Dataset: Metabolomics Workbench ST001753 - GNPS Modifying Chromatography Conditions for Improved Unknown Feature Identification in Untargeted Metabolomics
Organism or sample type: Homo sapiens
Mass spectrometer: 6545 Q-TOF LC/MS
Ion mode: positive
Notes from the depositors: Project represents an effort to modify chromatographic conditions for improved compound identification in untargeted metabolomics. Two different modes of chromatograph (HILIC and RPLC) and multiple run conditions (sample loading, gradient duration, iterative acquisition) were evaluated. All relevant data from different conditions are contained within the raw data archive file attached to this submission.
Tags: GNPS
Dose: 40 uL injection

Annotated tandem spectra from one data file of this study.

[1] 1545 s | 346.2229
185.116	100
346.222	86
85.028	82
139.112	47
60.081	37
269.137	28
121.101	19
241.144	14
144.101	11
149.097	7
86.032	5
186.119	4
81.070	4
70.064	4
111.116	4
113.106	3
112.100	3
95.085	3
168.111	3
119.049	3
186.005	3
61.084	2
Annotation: [M+H]+ of CAR 10:1;O2, C17H31NO6 (rule-based lipid annotation).
Fragment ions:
- 346.222: C17H32NO6+ precursor
- 185.116: C10H17O3+
- 149.097: C10H13O+
- 144.101: C7H14NO2+
- 139.112: C9H15O+
- 121.101: C9H13+
- 85.028: C4H5O2+
- 81.070: C6H9+
- 60.081: C3H10N+

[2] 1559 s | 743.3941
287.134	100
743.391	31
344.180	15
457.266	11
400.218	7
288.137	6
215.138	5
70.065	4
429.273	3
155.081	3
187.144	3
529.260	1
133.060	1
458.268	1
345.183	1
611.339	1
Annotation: C32H55N8O12+; most likely C32H54N8O12 as [M+H]+. No structure assigned. Likely class: Carboxylic acids and derivatives. Confidence 0.97.
Fragment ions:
- 743.391: C32H55N8O12+ precursor
- 344.180: C15H26N3O6+
- 215.138: C10H19N2O3+
- 70.065: C4H8N+

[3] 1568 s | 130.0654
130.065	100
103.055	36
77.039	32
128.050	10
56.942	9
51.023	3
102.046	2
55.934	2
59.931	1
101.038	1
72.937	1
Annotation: [M+H]+, C9H7N, c1ccc2ncccc2c1, Quinoline [level 2].
Fragment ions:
- 130.065: C9H8N+ precursor
- 103.055: C8H7+ loss of HCN
- 101.038: C8H5+ loss of CH3N
- 77.039: C6H5+ loss of C3H3N
- 51.023: C4H3+ loss of C5H5N

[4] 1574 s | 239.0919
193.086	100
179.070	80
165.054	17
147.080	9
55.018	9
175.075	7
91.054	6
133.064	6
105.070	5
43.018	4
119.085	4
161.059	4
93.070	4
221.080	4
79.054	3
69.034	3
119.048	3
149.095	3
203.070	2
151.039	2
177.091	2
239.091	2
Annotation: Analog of 7,8-dihydroxy-3,5,7-trimethyl-8H-isochromen-6-one (CC1=CC2=C(C)C(=O)C(C)(O)C(O)C2=CO1); mass difference +15.9949, +O. So [M+H]+ of C12H14O5. The formula is firmer than the structure.
Fragment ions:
- 239.091: C12H15O5+ precursor
- 221.080: C12H13O4+ loss of H2O
- 193.086: C11H13O3+ loss of CH2O2
- 179.070: C10H11O3+ loss of C2H4O2
- 177.091: C11H13O2+ loss of CH2O3
- 175.075: C11H11O2+ loss of CH2O2 + H2O
- 161.059: C10H9O2+ loss of C2H6O3
- 149.095: C10H13O+ loss of C2H2O4
- 147.080: C10H11O+ loss of C2H4O4
- 133.064: C9H9O+
- 119.085: C9H11+
- 119.048: C8H7O+
- 105.070: C8H9+
- 93.070: C7H9+
- 91.054: C7H7+
- 79.054: C6H7+
- 55.018: C3H3O+
- 43.018: C2H3O+

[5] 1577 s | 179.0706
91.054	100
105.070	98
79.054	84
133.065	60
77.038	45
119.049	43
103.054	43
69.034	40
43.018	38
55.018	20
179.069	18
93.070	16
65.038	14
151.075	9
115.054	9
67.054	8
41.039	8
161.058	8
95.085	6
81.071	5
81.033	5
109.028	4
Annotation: Composition C10H11O3+; not identified further. Possibly formed in the source. Confidence 1.00. Possibly an in-source product of 4.
Fragment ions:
- 179.069: C10H11O3+ precursor
- 151.075: C9H11O2+ loss of CO
- 133.065: C9H9O+ loss of CH2O2
- 119.049: C8H7O+ loss of C2H4O2
- 115.054: C9H7+ loss of CH2O2 + H2O
- 105.070: C8H9+ loss of C2H2O3
- 103.054: C8H7+ loss of C2H4O3
- 95.085: C7H11+ loss of C3O3
- 93.070: C7H9+ loss of C3H2O3
- 91.054: C7H7+ loss of C3H4O3
- 81.071: C6H9+ loss of C4H2O3
- 81.033: C5H5O+ loss of C5H6O2
- 79.054: C6H7+
- 77.038: C6H5+
- 69.034: C4H5O+
- 67.054: C5H7+
- 65.038: C5H5+
- 55.018: C3H3O+
- 43.018: C2H3O+
- 41.039: C3H5+

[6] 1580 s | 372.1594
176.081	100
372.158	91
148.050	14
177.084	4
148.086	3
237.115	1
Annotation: [M+H]+ of C19H22ClN5O: Trazodone, O=c1n(CCCN2CCN(c3cccc(Cl)c3)CC2)nc2ccccn12. Confidence 1.00.
Structure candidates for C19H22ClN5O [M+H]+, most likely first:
- Trazodone, O=c1n(CCCN2CCN(c3cccc(Cl)c3)CC2)nc2ccccn12: 100%
- other: 0%
Fragment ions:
- 372.158: C19H23ClN5O+ precursor
- 176.081: C9H10N3O+ (*CCCn1nc2ccccn2c1=O)
- 148.050: C7H6N3O+ (*Cn1nc2ccccn2c1=O)

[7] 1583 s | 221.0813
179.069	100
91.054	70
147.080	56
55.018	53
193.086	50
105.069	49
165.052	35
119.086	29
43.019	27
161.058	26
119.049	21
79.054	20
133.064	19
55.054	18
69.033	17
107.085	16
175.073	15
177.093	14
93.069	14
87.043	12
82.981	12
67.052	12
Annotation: Composition C12H13O4+; not identified further. Confidence 0.99.
Fragment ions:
- 193.086: C11H13O3+ loss of CO
- 179.069: C10H11O3+ loss of C2H2O
- 147.080: C10H11O+ loss of C2H2O3
- 133.064: C9H9O+ loss of C3H4O3
- 119.086: C9H11+
- 119.049: C8H7O+
- 107.085: C8H11+
- 105.069: C8H9+
- 93.069: C7H9+
- 91.054: C7H7+
- 87.043: C4H7O2+
- 79.054: C6H7+
- 69.033: C4H5O+
- 55.054: C4H7+
- 55.018: C3H3O+

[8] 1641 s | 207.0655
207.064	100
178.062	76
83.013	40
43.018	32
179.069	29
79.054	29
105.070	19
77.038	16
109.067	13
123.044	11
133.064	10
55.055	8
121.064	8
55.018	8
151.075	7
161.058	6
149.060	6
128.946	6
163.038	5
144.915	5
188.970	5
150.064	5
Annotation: Composition C11H11O4+; not identified further. Confidence 1.00.
Fragment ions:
- 207.064: C11H11O4+ precursor
- 179.069: C10H11O3+ loss of CO
- 178.062: C10H10O3+•
- 163.038: C9H7O3+ loss of C2H4O
- 151.075: C9H11O2+ loss of C2O2
- 149.060: C9H9O2+ loss of C2H2O2
- 133.064: C9H9O+ loss of C2H2O3
- 123.044: C7H7O2+ loss of C4H4O2
- 121.064: C8H9O+ loss of C3H2O3
- 105.070: C8H9+
- 83.013: C4H3O2+
- 79.054: C6H7+
- 77.038: C6H5+
- 55.055: C4H7+
- 55.018: C3H3O+
- 43.018: C2H3O+

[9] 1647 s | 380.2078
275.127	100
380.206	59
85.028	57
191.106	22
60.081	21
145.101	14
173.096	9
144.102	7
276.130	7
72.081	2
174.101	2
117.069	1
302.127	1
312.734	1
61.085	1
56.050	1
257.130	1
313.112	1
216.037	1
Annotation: C20H30NO6+; most likely C20H29NO6 as [M+H]+. No structure assigned. Likely class: Fatty Acyls. Confidence 0.97.
Structure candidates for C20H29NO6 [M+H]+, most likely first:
- CC(Cc1ccc(C(C)C(=O)O)cc1)C(=O)OC(CC(=O)[O-])C[N+](C)(C)C (in silico): 12%
- CC(Cc1ccc(C(C)C(=O)OC(CC(=O)[O-])C[N+](C)(C)C)cc1)C(=O)O (in silico): 6%
- other: 82%
Fragment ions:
- 380.206: C20H30NO6+ precursor
- 275.127: C16H19O4+
- 191.106: C12H15O2+
- 173.096: C12H13O+
- 145.101: C11H13+
- 144.102: C7H14NO2+
- 85.028: C4H5O2+
- 60.081: C3H10N+

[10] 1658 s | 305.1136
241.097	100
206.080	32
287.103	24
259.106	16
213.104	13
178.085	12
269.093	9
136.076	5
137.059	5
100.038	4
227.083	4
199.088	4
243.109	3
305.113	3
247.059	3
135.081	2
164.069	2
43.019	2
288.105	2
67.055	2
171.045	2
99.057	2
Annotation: C15H17N2O5+; most likely C15H16N2O5 as [M+H]+. No structure assigned. Confidence 0.78.
Fragment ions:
- 305.113: C15H17N2O5+ precursor
- 287.103: C15H15N2O4+ loss of H2O
- 269.093: C15H13N2O3+ loss of 2 H2O
- 259.106: C14H15N2O3+ loss of CH2O2
- 241.097: C14H13N2O2+ loss of CH2O2 + H2O
- 206.080: C11H12NO3+ loss of C4H5NO2
- 137.059: C8H9O2+
- 136.076: C8H10NO+

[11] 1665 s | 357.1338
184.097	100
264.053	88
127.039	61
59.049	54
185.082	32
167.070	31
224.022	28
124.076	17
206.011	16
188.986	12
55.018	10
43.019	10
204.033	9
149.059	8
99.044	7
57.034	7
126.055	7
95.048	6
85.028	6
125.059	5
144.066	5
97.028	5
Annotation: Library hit: topiramate; C12H21NO8S; [M+NH4]+; CC1(C)OC2COC3(COS(N)(=O)=O)OC(C)(C)OC3C2O1. Isomers are not excluded.
Fragment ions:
- 264.053: C9H14NO6S+ loss of C3H11NO2
- 224.022: C6H10NO6S+
- 188.986: C6H5O5S+
- 184.097: C9H14NO3+
- 167.070: C9H11O3+
- 149.059: C9H9O2+
- 144.066: C6H10NO3+
- 127.039: C6H7O3+
- 126.055: C6H8NO2+
- 125.059: C7H9O2+
- 124.076: C7H10NO+
- 99.044: C5H7O2+
- 97.028: C5H5O2+
- 95.048: C6H7O+
- 85.028: C4H5O2+
- 59.049: C3H7O+
- 55.018: C3H3O+

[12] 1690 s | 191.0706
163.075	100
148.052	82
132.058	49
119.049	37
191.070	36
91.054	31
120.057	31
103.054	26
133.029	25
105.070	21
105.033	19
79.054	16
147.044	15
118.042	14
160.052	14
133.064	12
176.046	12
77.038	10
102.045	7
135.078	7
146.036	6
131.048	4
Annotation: [M+H-H2O]+, C11H12O4, COc1ccc(C=CC(=O)O)cc1OC, 3,4-Dimethoxycinnamic acid [level 2] No standard was run, so an isomer is possible.
Fragment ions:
- 191.070: C11H11O3+ precursor
- 176.046: C10H8O3+•
- 163.075: C10H11O2+ loss of CO
- 160.052: C10H8O2+•
- 148.052: C9H8O2+•
- 147.044: C9H7O2+ coumaroyl acylium
- 133.064: C9H9O+ loss of C2H2O2
- 133.029: C8H5O2+ loss of C3H6O
- 132.058: C9H8O+•
- 120.057: C8H8O+•
- 119.049: C8H7O+ loss of C3H4O2
- 118.042: C8H6O+•
- 105.070: C8H9+ loss of C3H2O3
- 105.033: C7H5O+ loss of C4H6O2
- 103.054: C8H7+ loss of C3H4O3
- 91.054: C7H7+ benzyl/tropylium
- 79.054: C6H7+
